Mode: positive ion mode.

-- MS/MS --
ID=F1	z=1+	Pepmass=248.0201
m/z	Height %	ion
172.0221	22	C10H6NS+
176.9828	7	C9H5S2+
200.0167	11	C11H6NOS+
203.9940	42	C10H6NS2+
204.9965	8
205.9897	3
232.9968	56
233.9998	6
234.9922	4
248.0205	100	C12H10NOS2+ precursor
Annotation: Likely formula C12H9NOS2 ([M+H]+, ion C12H10NOS2+). RT = 822 s

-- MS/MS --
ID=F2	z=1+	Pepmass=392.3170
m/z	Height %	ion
81.0698	13
93.0702	15
105.0702	18	C8H9+
107.0857	12	C8H11+
215.1805	13	C16H23+
321.2586	26	C24H33+
339.2691	58	C24H35O+
340.2729	19
356.2956	100	C24H38NO+
357.2992	28
Annotation: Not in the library, but it fragments like a known compound (CC(CCC(=O)O)C1CCC2C3CCC4C(O)C(O)CCC4(C)C3CCC12C) offset by -0.9840 = +HN -O. Formula C24H41NO3, [M+H]+. The formula is firmer than the structure. RT = 830 s

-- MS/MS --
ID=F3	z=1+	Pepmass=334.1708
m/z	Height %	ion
134.0467	35	C5H4N5+
165.0235	21	C6H5N4S+
182.0501	96	C6H8N5S+
194.0502	58	C7H8N5S+
250.1131	23	C11H16N5S+
266.1081	67	C11H16N5OS+
267.1108	10
278.1082	100	C12H16N5OS+
279.1108	14
334.1710	37	C16H24N5OS+ precursor
Annotation: Likely formula C16H23N5OS ([M+H]+, ion C16H24N5OS+). RT = 836 s.
Candidates for C16H23N5OS [M+H]+, with the chance of each: CSc1nc(NCC=C(C)C)c2ncn(C3CCCCO3)c2n1 (in silico) 0.08 | CSc1nc(NCC=C(C)C)c2cnn(C3CCOCC3)c2n1 (in silico) 0.05 | something else 0.87

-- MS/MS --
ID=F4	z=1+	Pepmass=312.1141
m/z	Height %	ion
140.0499	55	C10H6N+
141.0529	5
167.0609	100	C11H7N2+
168.0644	14
185.0713	26	C11H9N2O+
195.0557	29	C12H7N2O+
196.0595	5
213.0670	25
256.2281	9
312.1142	37	C20H14N3O+ precursor
Annotation: Likely formula C20H13N3O ([M+H]+, ion C20H14N3O+). RT = 838 s.
Candidates for C20H13N3O [M+H]+, with the chance of each: (1H-Indol-3-yl)(9H-pyrido[3,4-b]indol-1-yl)methanone, O=C(c1c[nH]c2ccccc12)c1nccc2c1[nH]c1ccccc12 0.50 | Marinoquinoline F, O=C(c1c[nH]c2ccccc12)c1nc2ccccc2c2cc[nH]c12 0.12 | something else 0.38

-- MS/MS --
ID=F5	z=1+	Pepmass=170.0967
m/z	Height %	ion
66.0467	5
92.0495	19	C6H6N+
93.0575	49
170.0969	100	C12H12N+ precursor
Annotation: Ion formula C12H12N+; adduct and structure open. RT = 845 s

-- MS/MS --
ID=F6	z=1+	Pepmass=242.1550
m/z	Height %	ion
77.0386	12	C6H5+
79.0544	12	C6H7+
103.0549	10	C8H7+
105.0702	96	C8H9+
106.0738	8
108.0811	11	C7H10N+
150.0924	7	C9H12NO+
184.1127	5	C13H14N+
200.1445	9	C14H18N+
242.1550	100	C16H20NO+ precursor
Annotation: Formula only (level 4): ion C16H20NO+; adduct uncertain. RT = 851 s

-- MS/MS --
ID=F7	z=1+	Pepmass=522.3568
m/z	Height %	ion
86.0967	13	C5H12N+
98.9849	3
125.0002	15	C2H6O4P+
184.0742	100	C5H15NO4P+
185.0779	5
Annotation: Ion formula C26H53NO7P+; adduct and structure open. Likely class: Glycerophospholipids. RT = 860 s

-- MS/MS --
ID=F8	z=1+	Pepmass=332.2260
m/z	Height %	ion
82.0651	20	C5H8N+
150.0227	9	C4H8NO3S+
250.2538	100	C17H32N+
251.2573	15
294.2800	32
295.2832	9
312.2904	31
313.2939	10
330.3015	8
332.2268	94	C17H34NO3S+ precursor
Annotation: Ion formula C17H34NO3S+; adduct and structure open. Another ion of the same compound would help confirm this. RT = 863 s

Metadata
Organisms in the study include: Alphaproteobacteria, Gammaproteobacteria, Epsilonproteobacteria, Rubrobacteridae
MS platform: maXis
Sample metadata: material: bacterial cells; extract: acetone extract of biomass; method: C18 reversed phase, positive ESI, maXis QToF
Title: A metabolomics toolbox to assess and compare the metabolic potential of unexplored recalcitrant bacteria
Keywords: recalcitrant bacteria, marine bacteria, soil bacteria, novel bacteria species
